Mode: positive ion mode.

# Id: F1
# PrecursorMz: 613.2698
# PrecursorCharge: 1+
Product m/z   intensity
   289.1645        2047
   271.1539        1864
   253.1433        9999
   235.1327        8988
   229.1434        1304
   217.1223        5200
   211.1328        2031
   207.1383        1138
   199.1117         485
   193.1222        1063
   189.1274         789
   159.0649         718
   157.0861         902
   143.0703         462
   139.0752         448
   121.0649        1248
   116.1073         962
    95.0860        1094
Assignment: Composition C26H45O16+; not identified further. Confidence 0.97. Elutes at 4.0 min.
Fragment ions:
- 95.0860 C7H11+
- 121.0649 C8H9O+
- 139.0752 C8H11O2+
- 143.0703 C7H11O3+
- 157.0861 C8H13O3+
- 159.0649 C7H11O4+
- 189.1274 C13H17O+
- 193.1222 C12H17O2+
- 199.1117 C14H15O+
- 207.1383 C13H19O2+
- 211.1328 C12H19O3+
- 217.1223 C14H17O2+
- 229.1434 C12H21O4+
- 235.1327 C14H19O3+
- 253.1433 C14H21O4+
- 271.1539 C14H23O5+
- 289.1645 C14H25O6+

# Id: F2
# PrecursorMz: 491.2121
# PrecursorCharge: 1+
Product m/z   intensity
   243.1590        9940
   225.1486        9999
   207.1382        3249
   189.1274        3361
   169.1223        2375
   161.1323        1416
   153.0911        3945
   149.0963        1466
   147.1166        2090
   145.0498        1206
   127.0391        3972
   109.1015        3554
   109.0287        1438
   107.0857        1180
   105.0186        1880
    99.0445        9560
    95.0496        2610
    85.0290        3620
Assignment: Composition C22H35O12+; not identified further. Confidence 0.98. Elutes at 4.0 min.
Fragment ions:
- 85.0290 C4H5O2+
- 95.0496 C6H7O+
- 99.0445 C5H7O2+
- 105.0186 C3H5O4+
- 107.0857 C8H11+
- 109.0287 C6H5O2+
- 109.1015 C8H13+
- 127.0391 C6H7O3+
- 145.0498 C6H9O4+
- 147.1166 C11H15+
- 149.0963 C10H13O+
- 153.0911 C9H13O2+
- 161.1323 C12H17+
- 169.1223 C10H17O2+
- 189.1274 C13H17O+
- 207.1382 C13H19O2+
- 225.1486 C13H21O3+
- 243.1590 C13H23O4+

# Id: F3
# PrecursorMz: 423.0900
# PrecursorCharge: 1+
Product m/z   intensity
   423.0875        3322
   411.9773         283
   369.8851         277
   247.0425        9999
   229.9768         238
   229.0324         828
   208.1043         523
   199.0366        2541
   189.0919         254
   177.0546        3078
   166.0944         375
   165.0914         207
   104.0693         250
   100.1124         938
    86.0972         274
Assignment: Likely formula C17H20O11 ([M+Na]+, ion C17H20NaO11+). Confidence 0.98. Elutes at 4.1 min.
Fragment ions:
- 177.0546 C10H9O3+
- 199.0366 C10H8NaO3+
- 229.0324 C7H10NaO7+ (C10H10O4 lost)
- 247.0425 C7H12NaO8+ (C10H8O3 lost)
- 423.0875 C17H20NaO11+ precursor

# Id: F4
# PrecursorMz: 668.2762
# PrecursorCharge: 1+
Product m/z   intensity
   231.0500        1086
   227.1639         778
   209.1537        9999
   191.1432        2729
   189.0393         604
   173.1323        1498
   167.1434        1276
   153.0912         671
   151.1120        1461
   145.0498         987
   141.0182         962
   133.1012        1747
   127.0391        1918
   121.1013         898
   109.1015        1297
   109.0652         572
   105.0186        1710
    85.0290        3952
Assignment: Likely formula C28H42O17 ([M+NH4]+, ion C28H46NO17+). Confidence 0.90. Elutes at 4.2 min.
Fragment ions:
- 85.0290 C4H5O2+
- 105.0186 C3H5O4+
- 109.0652 C7H9O+
- 109.1015 C8H13+
- 121.1013 C9H13+
- 127.0391 C6H7O3+
- 133.1012 C10H13+
- 141.0182 C6H5O4+
- 145.0498 C6H9O4+
- 151.1120 C10H15O+
- 153.0912 C9H13O2+
- 167.1434 C11H19O+
- 173.1323 C13H17+
- 189.0393 C7H9O6+
- 191.1432 C13H19O+
- 209.1537 C13H21O2+
- 227.1639 C13H23O3+
- 231.0500 C9H11O7+

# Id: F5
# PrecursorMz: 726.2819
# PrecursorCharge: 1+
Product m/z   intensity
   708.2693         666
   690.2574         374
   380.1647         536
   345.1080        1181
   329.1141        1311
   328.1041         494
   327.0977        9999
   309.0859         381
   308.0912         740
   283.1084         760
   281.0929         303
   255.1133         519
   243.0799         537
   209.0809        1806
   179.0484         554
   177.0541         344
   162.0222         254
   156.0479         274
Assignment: Formula only (level 4): C33H37F2N9O8, [M+H]+. Elutes at 4.2 min.
Fragment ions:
- 209.0809 C11H13O4+
- 708.2693 C33H36F2N9O7+ (H2O lost)

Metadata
Study organism: Viridiplantae
MS platform: Orbitrap Fusion
This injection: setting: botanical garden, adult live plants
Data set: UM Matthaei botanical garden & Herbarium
Keywords: Plant peptides
MassIVE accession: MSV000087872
